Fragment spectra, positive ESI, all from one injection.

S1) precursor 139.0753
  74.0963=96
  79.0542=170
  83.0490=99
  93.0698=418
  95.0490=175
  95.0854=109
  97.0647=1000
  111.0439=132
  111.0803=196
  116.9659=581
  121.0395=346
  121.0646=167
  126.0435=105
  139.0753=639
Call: Ion formula C8H11O2+; adduct and structure open. Possibly formed in the source. RT 53 s.

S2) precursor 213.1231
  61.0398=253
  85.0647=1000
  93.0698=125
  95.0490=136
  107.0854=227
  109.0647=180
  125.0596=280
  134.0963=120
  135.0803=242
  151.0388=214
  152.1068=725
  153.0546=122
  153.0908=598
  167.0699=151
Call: C10H17N2O3+; most likely C10H16N2O3 as [M+H]+. No structure assigned. RT 54 s.

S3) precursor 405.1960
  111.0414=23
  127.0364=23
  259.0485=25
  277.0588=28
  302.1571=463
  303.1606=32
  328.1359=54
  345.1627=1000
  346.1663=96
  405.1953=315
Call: Not annotated. RT 57 s.

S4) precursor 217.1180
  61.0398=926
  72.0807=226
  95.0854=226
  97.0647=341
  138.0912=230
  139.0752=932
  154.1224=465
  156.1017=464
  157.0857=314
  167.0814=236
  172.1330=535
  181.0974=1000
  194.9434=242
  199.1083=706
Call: C9H17N2O4+; most likely C9H16N2O4 as [M+H]+. No structure assigned. RT 60 s.

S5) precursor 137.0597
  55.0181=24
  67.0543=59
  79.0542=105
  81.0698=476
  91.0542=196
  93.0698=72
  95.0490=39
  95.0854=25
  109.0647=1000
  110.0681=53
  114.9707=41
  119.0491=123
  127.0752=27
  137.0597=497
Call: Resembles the [M+H]+ spectrum of 4-Methylcatechol (Cc1ccc(O)c(O)c1, m/z 125.0597); the precursor differs by +C. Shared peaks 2, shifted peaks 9. Formula C8H8O2, [M+H]+. The formula is firmer than the structure. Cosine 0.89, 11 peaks. RT 64 s.

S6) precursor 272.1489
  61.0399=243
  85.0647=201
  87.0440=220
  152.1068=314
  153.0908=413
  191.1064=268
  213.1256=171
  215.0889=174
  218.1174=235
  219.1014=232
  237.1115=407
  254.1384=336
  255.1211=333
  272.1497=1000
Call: Ion formula C13H22NO5+; adduct and structure open. RT 66 s.

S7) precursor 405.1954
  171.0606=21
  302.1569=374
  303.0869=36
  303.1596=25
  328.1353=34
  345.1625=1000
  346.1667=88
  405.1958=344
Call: No annotation. RT 69 s.

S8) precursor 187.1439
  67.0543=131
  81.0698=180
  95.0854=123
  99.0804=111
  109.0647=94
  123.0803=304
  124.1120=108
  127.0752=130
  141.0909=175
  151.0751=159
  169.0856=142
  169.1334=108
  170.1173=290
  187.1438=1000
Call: Ion formula C9H19N2O2+; adduct and structure open. RT 71 s.

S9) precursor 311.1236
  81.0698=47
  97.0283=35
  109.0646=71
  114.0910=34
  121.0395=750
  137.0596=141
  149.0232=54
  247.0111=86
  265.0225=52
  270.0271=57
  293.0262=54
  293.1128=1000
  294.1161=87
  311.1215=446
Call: Ion C14H19N2O6+; neutral C14H18N2O6, RDBE 7; structure open. RT 71 s.

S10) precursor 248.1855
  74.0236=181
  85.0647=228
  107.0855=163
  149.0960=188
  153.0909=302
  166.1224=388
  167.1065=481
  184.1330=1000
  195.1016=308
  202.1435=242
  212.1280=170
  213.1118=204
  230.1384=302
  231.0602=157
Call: Ion formula C12H26NO4+; adduct and structure open. RT 73 s.

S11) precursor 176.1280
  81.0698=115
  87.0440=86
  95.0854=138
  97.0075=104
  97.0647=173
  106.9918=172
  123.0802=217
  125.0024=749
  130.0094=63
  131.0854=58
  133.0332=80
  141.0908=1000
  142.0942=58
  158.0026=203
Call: C8H18NO3+; most likely C8H14O3 as [M+NH4]+. No structure assigned. RT 74 s.

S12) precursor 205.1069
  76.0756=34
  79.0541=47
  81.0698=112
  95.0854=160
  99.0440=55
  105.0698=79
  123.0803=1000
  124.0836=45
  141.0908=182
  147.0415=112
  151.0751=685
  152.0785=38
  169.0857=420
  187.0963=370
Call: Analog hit: Hydroxysebacic acid | O=C(O)CCCCCCC(O)CC(=O)O | [M+H]+ | delta -14.0157 | -CH2. (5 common, 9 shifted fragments) Formula C9H16O5, [M+H]+. The link is tentative. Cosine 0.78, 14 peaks. RT 75 s.

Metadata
Source given for the study: built environment
Mass spectrometer: Q Exactive
Preparation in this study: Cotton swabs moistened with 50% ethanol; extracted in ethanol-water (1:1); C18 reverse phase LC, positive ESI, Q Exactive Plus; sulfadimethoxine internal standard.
Material: metal surface swab
Setting: teaching building
Method: C18 positive ESI Q Exactive Plus
Extract: 50% ethanol
Surface location: stair_handrail
Data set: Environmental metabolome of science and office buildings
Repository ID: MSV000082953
